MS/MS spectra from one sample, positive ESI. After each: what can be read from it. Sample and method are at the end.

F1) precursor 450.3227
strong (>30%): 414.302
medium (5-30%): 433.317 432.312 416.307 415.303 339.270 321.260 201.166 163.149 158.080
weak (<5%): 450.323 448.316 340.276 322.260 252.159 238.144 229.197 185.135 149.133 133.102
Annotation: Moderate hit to Glycoursodeoxycholic acid, C1CC2C3C(O)CC4CC(O)CCC4(C)C3CCC2(C)C1C(C)CCC(=O)NCC(=O)O; C26H43NO5 as [M+H]+. The formula is firmer than the structure. Alternative with the same formula: Glycohyodeoxycholic acid (CC(CCC(=O)NCC(=O)O)C1CCC2C3CC(O)C4CC(O)CCC4(C)C3CCC12C). Observed at 3.7 min.
Peak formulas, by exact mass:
432.312 C26H42NO4+ (loss of H2O)
414.302 C26H40NO3+ (loss of 2 H2O)
339.270 C24H35O+
238.144 C13H20NO3+
158.080 C7H12NO3+

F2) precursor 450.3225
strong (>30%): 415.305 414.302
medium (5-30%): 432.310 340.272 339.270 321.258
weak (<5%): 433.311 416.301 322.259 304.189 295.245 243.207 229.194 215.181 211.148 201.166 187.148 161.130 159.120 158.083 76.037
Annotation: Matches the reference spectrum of Glycoursodeoxycholic acid. Formula C26H43NO5, ion [M+H]+, structure CC(CCC(=O)NCC(=O)O)C1CCC2C3C(O)CC4CC(O)CCC4(C)C3CCC12C. Alternative with the same formula: glycodeoxycholic acid (CC(CCC(=O)NCC(=O)O)C1CCC2C3CCC4CC(O)CCC4(C)C3CC(O)C12C). Class: Lipids and lipid-like molecules / Steroids and steroid derivatives. Observed at 3.7 min.
Peak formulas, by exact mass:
432.310 C26H42NO4+ (loss of H2O)
414.302 C26H40NO3+ (loss of 2 H2O)
339.270 C24H35O+
321.258 C24H33+
304.189 C18H26NO3+
229.194 C17H25+
215.181 C16H23+
211.148 C16H19+
201.166 C15H21+
187.148 C14H19+

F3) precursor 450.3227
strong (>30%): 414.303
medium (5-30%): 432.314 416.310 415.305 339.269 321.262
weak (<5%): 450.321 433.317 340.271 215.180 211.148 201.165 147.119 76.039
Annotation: [M+H]+ of C26H43NO5: Glycoursodeoxycholic acid, CC(CCC(=O)NCC(=O)O)C1CCC2C3C(O)CC4CC(O)CCC4(C)C3CCC12C, or an isomer much like it. Likely class: Steroids and steroid derivatives. Estimated probability 0.99. Observed at 3.7 min.
Peak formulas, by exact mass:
450.321 precursor
432.314 C26H42NO4+ (loss of H2O)
414.303 C26H40NO3+ (loss of 2 H2O)
339.269 C24H35O+
321.262 C17H37O5+

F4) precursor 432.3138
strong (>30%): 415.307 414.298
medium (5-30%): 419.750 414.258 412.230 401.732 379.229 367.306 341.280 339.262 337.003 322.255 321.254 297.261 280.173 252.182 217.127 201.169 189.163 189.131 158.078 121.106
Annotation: Ion formula C26H42NO4+; adduct and structure open. Estimated probability 0.95. Observed at 3.7 min.
Peak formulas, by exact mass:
414.298 C26H40NO3+ (loss of H2O)
341.280 C24H37O+ (loss of C2H5NO3)
322.255 C23H32N+
321.254 C24H33+
189.163 C14H21+

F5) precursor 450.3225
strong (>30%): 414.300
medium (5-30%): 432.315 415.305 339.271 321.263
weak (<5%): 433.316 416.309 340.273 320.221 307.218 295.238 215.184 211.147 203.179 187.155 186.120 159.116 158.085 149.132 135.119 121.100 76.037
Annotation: Level 3: C26H43NO5 | [M+H]+ | Glycoursodeoxycholic acid or isomer | CC(CCC(=O)NCC(=O)O)C1CCC2C3C(O)CC4CC(O)CCC4(C)C3CCC12C The spectrum does not separate it from Glycohyodeoxycholic acid (CC(CCC(=O)NCC(=O)O)C1CCC2C3CC(O)C4CC(O)CCC4(C)C3CCC12C). Observed at 3.8 min.
Peak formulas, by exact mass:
432.315 C26H42NO4+ (loss of H2O)
414.300 C26H40NO3+ (loss of 2 H2O)
339.271 C24H35O+
321.263 C17H37O5+
76.037 C2H6NO2+

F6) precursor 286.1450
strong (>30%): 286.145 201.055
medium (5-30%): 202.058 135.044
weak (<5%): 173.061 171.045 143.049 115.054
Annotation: Neutral formula C17H19NO3 ([M+H]+); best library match Piperine, SMILES O=C(C=CC=Cc1ccc2c(c1)OCO2)N1CCCCC1. (Alkaloids and derivatives). Observed at 3.9 min.
Peak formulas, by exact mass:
286.145 precursor
201.055 C12H9O3+ (loss of C5H11N)
173.061 C11H9O2+
171.045 C11H7O2+
143.049 C10H7O+
135.044 C8H7O2+
115.054 C9H7+

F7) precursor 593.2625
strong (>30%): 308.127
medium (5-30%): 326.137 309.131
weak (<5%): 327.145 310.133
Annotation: Ion formula C34H38N2NaO6+; adduct and structure open. Estimated probability 0.96. Observed at 3.9 min.

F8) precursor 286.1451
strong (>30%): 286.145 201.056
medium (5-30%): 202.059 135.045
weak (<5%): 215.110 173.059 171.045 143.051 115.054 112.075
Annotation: Putatively Piperine (C17H19NO3, [M+H]+): O=C(C=CC=Cc1ccc2c(c1)OCO2)N1CCCCC1. Observed at 3.9 min.
Peak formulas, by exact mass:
286.145 precursor
201.056 C12H9O3+ (loss of C5H11N)
173.059 C11H9O2+
171.045 C11H7O2+
143.051 C10H7O+
135.045 C8H7O2+
115.054 C9H7+
112.075 C6H10NO+

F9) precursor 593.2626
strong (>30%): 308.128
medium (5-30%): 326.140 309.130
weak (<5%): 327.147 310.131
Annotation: Ion formula C34H38N2NaO6+; adduct and structure open. Estimated probability 0.96. Observed at 3.9 min.

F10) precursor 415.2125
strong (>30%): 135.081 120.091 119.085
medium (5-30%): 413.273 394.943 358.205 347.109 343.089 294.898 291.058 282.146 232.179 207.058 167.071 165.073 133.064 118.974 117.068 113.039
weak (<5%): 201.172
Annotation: Ion formula C24H31O6+; adduct and structure open. Estimated probability 0.90. Observed at 4.0 min.
Peak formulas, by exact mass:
167.071 C9H11O3+
135.081 C9H11O+
133.064 C9H9O+
119.085 C9H11+
117.068 C9H9+
113.039 C9H5+

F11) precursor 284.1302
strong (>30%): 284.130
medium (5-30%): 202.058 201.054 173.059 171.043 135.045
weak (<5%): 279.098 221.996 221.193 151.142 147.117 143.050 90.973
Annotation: Ion formula C17H18NO3+; adduct and structure open. Estimated probability 1.00. Observed at 4.0 min.
Peak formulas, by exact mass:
284.130 precursor
201.054 C12H9O3+ (loss of C5H9N)
173.059 C11H9O2+
171.043 C11H7O2+
147.117 C11H15+
143.050 C10H7O+
135.045 C8H7O2+

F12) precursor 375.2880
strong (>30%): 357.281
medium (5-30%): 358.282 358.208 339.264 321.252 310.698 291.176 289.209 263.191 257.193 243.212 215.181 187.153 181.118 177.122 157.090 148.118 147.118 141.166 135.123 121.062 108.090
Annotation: Ion formula C24H39O3+; adduct and structure open. Likely class: Steroids and steroid derivatives. Estimated probability 0.91. Observed at 4.1 min.
Peak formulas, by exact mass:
357.281 C24H37O2+ (loss of H2O)
339.264 C24H35O+ (loss of 2 H2O)
243.212 C18H27+
215.181 C16H23+
147.118 C11H15+

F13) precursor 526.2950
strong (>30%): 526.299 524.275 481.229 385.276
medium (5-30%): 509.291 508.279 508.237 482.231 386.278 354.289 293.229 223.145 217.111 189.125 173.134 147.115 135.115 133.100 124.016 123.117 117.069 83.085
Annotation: Level 3: LPE 22:6 | C27H44NO7P | [M+H]+. Observed at 4.2 min.
Peak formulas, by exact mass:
526.299 precursor
508.279 C27H43NO6P+ (loss of H2O)
385.276 C25H37O3+
223.145 C10H24O3P+
173.134 C13H17+
133.100 C10H13+
124.016 C2H7NO3P+
123.117 C9H15+
117.069 C9H9+
83.085 C6H11+

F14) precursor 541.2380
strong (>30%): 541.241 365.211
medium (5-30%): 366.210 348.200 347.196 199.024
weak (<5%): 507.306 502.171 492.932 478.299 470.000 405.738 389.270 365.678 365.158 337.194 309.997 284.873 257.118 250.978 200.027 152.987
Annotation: Ion C28H38NaO9+, likely [M+Na]+ of C28H38O9; structure open. Estimated probability 0.93. Observed at 4.2 min.
Peak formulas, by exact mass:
541.241 precursor
347.196 C22H28NaO2+
199.024 C8H7O6+

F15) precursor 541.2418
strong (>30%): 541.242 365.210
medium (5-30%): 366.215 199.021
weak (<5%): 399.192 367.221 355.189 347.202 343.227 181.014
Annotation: Ion C28H38NaO9+, likely [M+Na]+ of C28H38O9; structure open. Estimated probability 0.96. Observed at 4.3 min.
Peak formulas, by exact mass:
541.242 precursor
365.210 C22H30NaO3+
199.021 C6H8NaO6+

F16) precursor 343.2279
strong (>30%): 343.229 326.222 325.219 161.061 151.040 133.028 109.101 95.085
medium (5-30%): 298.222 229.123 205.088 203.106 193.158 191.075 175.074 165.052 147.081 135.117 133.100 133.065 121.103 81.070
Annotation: Ion formula C22H31O3+; adduct and structure open. Estimated probability 1.00. Observed at 4.3 min.
Peak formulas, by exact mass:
343.229 precursor
325.219 C22H29O2+ (loss of H2O)
229.123 C15H17O2+
205.088 C12H13O3+
203.106 C13H15O2+
193.158 C13H21O+
175.074 C11H11O2+
161.061 C10H9O2+
151.040 C8H7O3+
147.081 C10H11O+
135.117 C10H15+
133.100 C10H13+
133.065 C9H9O+
133.028 C8H5O2+
121.103 C9H13+
109.101 C8H13+
95.085 C7H11+
81.070 C6H9+

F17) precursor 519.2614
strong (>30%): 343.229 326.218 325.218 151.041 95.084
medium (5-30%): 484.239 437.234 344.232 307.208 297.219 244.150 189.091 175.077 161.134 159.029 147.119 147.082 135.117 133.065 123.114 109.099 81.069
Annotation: Ion C28H39O9+, likely [M+H]+ of C28H38O9; structure open. This ion alone may not settle the call. Estimated probability 0.91. Observed at 4.3 min.
Peak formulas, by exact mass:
437.234 C27H33O5+ (loss of CH6O4)
343.229 C22H31O3+
325.218 C22H29O2+
307.208 C22H27O+
297.219 C21H29O+
189.091 C12H13O2+
175.077 C11H11O2+
161.134 C12H17+
159.029 C6H7O5+
151.041 C8H7O3+
147.082 C10H11O+
135.117 C10H15+
133.065 C9H9O+
95.084 C7H11+
81.069 C6H9+

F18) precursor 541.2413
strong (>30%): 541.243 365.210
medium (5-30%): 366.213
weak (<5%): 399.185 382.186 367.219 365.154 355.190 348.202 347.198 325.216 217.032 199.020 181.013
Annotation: Ion C28H38NaO9+, likely [M+Na]+ of C28H38O9; structure open. Estimated probability 0.94. Observed at 4.3 min.
Peak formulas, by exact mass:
541.243 precursor
199.020 C6H8NaO6+
181.013 C8H5O5+

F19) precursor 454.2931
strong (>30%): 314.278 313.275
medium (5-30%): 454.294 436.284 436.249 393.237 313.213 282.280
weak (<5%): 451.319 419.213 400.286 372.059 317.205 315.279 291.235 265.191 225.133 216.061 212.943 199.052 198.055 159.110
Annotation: Level 3: LPE 16:0 | C21H44NO7P | [M+H]+. Observed at 4.3 min.
Peak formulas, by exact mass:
454.294 precursor
436.284 C21H43NO6P+ (loss of H2O)
393.237 C19H38O6P+ (loss of C2H7NO)
313.275 C19H37O3+
313.213 C14H34O5P+
291.235 C19H31O2+
282.280 C18H36NO+

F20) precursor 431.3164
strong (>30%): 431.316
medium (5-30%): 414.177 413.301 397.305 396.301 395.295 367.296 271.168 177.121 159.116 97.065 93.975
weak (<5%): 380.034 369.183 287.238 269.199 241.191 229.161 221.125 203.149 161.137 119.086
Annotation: Ion formula C27H43O4+; adduct and structure open. Estimated probability 0.93. Observed at 4.4 min.
Peak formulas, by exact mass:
431.316 precursor
413.301 C27H41O3+ (loss of H2O)
395.295 C27H39O2+ (loss of 2 H2O)
367.296 C26H39O+ (loss of CH2O2 + H2O)
287.238 C20H31O+
271.168 C18H23O2+
229.161 C16H21O+
159.116 C12H15+
119.086 C9H11+
97.065 C6H9O+

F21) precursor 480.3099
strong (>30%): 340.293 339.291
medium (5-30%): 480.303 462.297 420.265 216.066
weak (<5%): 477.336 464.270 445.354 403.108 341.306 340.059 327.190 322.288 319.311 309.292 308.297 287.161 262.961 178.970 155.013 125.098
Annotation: LPE 18:1, C23H46NO7P, [M+H]+; lysophosphatidylethanolamine by its class-specific fragments. Observed at 4.4 min.
Peak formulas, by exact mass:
480.303 precursor
462.297 C23H45NO6P+ (loss of H2O)
339.291 C21H39O3+
308.297 C20H38NO+

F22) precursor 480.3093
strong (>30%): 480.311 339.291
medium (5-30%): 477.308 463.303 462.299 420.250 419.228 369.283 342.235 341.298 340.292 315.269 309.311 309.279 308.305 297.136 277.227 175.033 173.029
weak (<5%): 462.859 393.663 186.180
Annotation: Lipid: LPE 18:1 (C23H46NO7P, [M+H]+). Observed at 4.4 min.
Peak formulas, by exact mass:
480.311 precursor
462.299 C23H45NO6P+ (loss of H2O)
420.250 C20H39NO6P+ (loss of C3H8O)
339.291 C21H39O3+
315.269 C22H35O+
309.279 C20H37O2+

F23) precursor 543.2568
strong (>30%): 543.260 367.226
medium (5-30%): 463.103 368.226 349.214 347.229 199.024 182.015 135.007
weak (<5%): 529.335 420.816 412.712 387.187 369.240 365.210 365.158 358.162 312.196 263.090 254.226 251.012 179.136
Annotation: Ion C28H40NaO9+, likely [M+Na]+ of C28H40O9; structure open. Estimated probability 0.92. Observed at 4.4 min.
Chance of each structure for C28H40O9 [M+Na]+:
CC(=O)C1(OC2OC(C(=O)O)C(O)C(O)C2O)CCC2C3CC(C)C4=CC(=O)CCC4(C)C3CCC21C: 0.41
CC(=O)C1C(OC2OC(C(=O)O)C(O)C(O)C2O)CC2C3CC(C)C4=CC(=O)CCC4(C)C3CCC21C: 0.14
other: 0.45

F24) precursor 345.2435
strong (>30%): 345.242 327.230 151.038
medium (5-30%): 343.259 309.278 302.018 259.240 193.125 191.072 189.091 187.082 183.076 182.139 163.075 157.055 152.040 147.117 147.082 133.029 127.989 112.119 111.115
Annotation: Ion formula C22H33O3+; adduct and structure open. Estimated probability 0.98. Observed at 4.4 min.
Peak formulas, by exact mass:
345.242 precursor
327.230 C22H31O2+ (loss of H2O)
259.240 C19H31+ (loss of C3H2O3)
191.072 C11H11O3+
189.091 C12H13O2+
163.075 C10H11O2+
151.038 C8H7O3+
147.117 C11H15+
147.082 C10H11O+
133.029 C8H5O2+
Chance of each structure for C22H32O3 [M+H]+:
anacardic acid diene, CCCC=CCC=CCCCCCCCc1cccc(O)c1C(=O)O: 0.21
2-hydroxy-6-pentadec-8-ynylbenzoic acid, CCCCCCC#CCCCCCCCc1cccc(O)c1C(=O)O: 0.04
other: 0.75

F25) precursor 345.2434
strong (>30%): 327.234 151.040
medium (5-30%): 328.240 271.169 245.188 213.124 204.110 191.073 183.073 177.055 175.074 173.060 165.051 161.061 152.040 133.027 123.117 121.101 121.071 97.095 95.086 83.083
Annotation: Ion formula C22H33O3+; adduct and structure open. Likely class: Benzene and substituted derivatives. Estimated probability 0.99. Observed at 4.4 min.
Peak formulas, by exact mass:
327.234 C22H31O2+ (loss of H2O)
271.169 C18H23O2+ (loss of C4H10O)
245.188 C17H25O+
177.055 C10H9O3+
175.074 C11H11O2+
173.060 C11H9O2+
161.061 C10H9O2+
151.040 C8H7O3+
133.027 C8H5O2+
123.117 C9H15+
121.101 C9H13+
95.086 C7H11+

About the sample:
Source: Homo sapiens
Instrument: maXis
Preparation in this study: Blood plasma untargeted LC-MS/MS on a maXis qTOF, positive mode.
Time: 240 min after dosing
Clinical group: after antibiotics
Method: LC-MS/MS positive mode maXis
Treatment: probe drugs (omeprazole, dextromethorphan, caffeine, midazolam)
Material: blood plasma
Title: INN - Drug Metabolism Blood
